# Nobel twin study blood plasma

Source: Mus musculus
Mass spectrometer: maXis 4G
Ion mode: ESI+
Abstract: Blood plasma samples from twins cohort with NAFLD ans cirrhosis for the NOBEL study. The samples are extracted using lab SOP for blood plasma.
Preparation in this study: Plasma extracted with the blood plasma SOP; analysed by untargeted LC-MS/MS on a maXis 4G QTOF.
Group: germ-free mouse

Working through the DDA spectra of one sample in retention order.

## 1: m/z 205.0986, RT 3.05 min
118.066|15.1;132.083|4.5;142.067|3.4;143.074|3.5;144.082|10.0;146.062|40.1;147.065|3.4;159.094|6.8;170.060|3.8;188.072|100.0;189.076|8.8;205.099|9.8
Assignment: Tryptophan, C11H12N2O2, [M+H]+, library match (level 2). SMILES NC(Cc1c[nH]c2ccccc12)C(=O)O The spectrum does not separate it from O=C(O)CNCc1c[nH]c2ccccc12.
Annotated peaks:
  205.099 precursor
  188.072 C11H10NO2+ (NH3 lost)
  170.060 C11H8NO+ (H2O + NH3 lost)
  146.062 C9H8NO+ (C2H5NO lost)
  144.082 C10H10N+ (CH3NO2 lost)
  142.067 C10H8N+ (CH5NO2 lost)
  118.066 C8H8N+ (C3H5NO2 lost)

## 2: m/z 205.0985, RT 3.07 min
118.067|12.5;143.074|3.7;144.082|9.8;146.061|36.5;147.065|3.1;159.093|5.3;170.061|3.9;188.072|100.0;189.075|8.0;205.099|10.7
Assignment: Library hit: Tryptophan; C11H12N2O2; [M+H]+; NC(Cc1c[nH]c2ccccc12)C(=O)O. Alternative with the same formula: O=C(O)CNCc1c[nH]c2ccccc12.
Annotated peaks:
  205.099 precursor
  188.072 C11H10NO2+ (NH3 lost)
  170.061 C11H8NO+ (H2O + NH3 lost)
  159.093 C10H11N2+ (CH2O2 lost)
  146.061 C9H8NO+ (C2H5NO lost)
  144.082 C10H10N+ (CH3NO2 lost)
  118.067 C8H8N+ (C3H5NO2 lost)

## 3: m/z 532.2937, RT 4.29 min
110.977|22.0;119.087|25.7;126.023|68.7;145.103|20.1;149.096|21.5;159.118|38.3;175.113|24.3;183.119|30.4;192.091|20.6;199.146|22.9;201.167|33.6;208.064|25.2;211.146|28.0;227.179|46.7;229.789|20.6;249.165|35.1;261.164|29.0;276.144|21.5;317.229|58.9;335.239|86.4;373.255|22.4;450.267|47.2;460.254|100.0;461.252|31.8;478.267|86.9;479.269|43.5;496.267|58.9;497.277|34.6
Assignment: The ion is C26H46NO8S+. Likely class: Steroids and steroid derivatives. (p = 0.98).
Annotated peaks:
  478.267 C26H40NO5S+ (3 H2O lost)
  460.254 C26H38NO4S+ (H8O4 lost)
  335.239 C24H31O+
  317.229 C24H29+
  276.144 C16H22NOS+
  249.165 C19H21+
  208.064 C7H14NO4S+
  183.119 C14H15+
  175.113 C12H15O+
  159.118 C12H15+
  126.023 C2H8NO3S+
  119.087 C9H11+
Chance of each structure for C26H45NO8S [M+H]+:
  CC(CCC(=O)NCCS(=O)(=O)O)C1CCC2(O)C3C(O)CC4CC(O)CC(O)C4(C)C3CCC12C: 0.12
  CC(CCC(=O)NCCS(=O)(=O)O)C1CCC2C3C(O)CC4C(O)C(O)CCC4(C)C3CC(O)C12C: 0.09
  CC(CCC(=O)NCCS(=O)(=O)O)C1CCC2C3C(O)C(O)C4CC(O)CCC4(C)C3CC(O)C12C (in silico): 0.05
  none of these: 0.74

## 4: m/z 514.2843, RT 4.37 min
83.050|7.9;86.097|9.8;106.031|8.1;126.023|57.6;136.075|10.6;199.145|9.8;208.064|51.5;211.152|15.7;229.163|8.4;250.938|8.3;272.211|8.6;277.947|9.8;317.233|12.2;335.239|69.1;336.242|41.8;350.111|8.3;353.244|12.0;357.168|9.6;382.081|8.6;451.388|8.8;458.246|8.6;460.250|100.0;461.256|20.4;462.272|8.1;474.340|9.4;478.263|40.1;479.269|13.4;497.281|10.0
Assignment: The ion is C26H44NO7S+. Likely class: Steroids and steroid derivatives. (p = 1.00).
Annotated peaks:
  460.250 C23H40O7S+•
  336.242 C16H34NO6+
  335.239 C24H31O+
  229.163 C13H25OS+
  208.064 C7H14NO4S+
  126.023 C2H8NO3S+
  86.097 C5H12N+
  83.050 C5H7O+
Chance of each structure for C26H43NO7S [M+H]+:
  7-oxo-taurodeoxycholate, CC(CCC(=O)NCCS(=O)(=O)O)C1CCC2C3C(=O)CC4CC(O)CCC4(C)C3CC(O)C12C: 0.39
  CC(CCC(=O)NCCS(=O)(=O)O)C1CCC2C3C(=CC(O)C12C)C1(C)CCC(O)CC1CC3O: 0.08
  CC(CCC(=O)NCCS(=O)(=O)O)C1CCC23C4C(CC(O)C12C)C1(C)CCC(O)CC1CC43O: 0.07
  CC(CCC(=O)NCCS(=O)(=O)O)C1CCC2C3C(O)CC4CC(=O)CCC4(C)C3CC(O)C12C: 0.03
  none of these: 0.43

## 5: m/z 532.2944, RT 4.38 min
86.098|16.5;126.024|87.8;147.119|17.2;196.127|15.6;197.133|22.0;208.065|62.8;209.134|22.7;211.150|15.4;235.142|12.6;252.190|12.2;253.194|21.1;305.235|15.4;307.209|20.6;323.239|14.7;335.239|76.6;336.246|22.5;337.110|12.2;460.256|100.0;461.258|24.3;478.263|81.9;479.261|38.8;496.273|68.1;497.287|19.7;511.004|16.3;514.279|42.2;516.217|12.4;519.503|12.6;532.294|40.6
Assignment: C26H46NO8S+; most likely C26H45NO8S as [M+H]+. No structure assigned. Likely class: Steroids and steroid derivatives. (p = 0.92).
Annotated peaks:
  532.294 precursor
  497.287 C26H43NO6S+•
  460.256 C26H38NO4S+ (H8O4 lost)
  336.246 C24H32O+•
  335.239 C24H31O+
  323.239 C23H31O+
  305.235 C16H33O5+
  252.190 C19H24+•
  211.150 C16H19+
  209.134 C16H17+
  208.065 C7H14NO4S+
  197.133 C15H17+
  196.127 C15H16+•
  126.024 C2H8NO3S+
  86.098 C5H12N+

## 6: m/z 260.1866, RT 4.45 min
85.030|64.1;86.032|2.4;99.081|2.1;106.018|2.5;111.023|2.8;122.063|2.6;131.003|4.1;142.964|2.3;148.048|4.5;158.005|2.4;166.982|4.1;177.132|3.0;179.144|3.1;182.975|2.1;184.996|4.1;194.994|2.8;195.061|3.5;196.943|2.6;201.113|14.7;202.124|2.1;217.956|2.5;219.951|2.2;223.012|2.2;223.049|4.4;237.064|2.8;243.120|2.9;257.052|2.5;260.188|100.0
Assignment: The ion is C13H26NO4+. (p = 0.93).
Annotated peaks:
  260.188 precursor
  201.113 C10H17O4+ (C3H9N lost)
  179.144 C12H19O+ (CH7NO3 lost)
  85.030 C4H5O2+

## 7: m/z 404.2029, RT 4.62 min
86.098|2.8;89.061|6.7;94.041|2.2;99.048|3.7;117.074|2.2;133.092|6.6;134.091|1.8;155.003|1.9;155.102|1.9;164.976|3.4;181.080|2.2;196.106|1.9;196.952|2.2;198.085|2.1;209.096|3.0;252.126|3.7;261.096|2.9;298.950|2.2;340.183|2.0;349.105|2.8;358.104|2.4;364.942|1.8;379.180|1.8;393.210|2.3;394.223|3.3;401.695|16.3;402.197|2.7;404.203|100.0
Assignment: Unassigned.

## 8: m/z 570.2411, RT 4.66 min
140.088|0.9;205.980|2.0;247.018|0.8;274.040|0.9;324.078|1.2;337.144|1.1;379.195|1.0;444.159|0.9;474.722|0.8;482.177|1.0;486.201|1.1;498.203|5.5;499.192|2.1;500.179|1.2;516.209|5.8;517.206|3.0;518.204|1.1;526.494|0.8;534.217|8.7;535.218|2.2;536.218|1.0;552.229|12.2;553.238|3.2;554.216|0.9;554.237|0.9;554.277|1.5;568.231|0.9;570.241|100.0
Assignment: Precursor ion composition C26H30F2N9O4+; no structure assigned.
Annotated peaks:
  570.241 precursor
  553.238 C26H29F2N9O3+•
  552.229 C26H28F2N9O3+ (H2O lost)
  536.218 C25H27FN9O4+ (CH3F lost)
  534.217 C26H27FN8O4+•
  517.206 C22H25F2N9O4+•
  516.209 C26H24F2N9O+ (3 H2O lost)
  500.179 C25H20F2N9O+ (CH10O3 lost)
  499.192 C24H25F2N6O4+ (C2H5N3 lost)
  482.177 C23H22F2N7O3+ (C3H8N2O lost)
  444.159 C18H19FN9O4+
  140.088 C8H11FN+
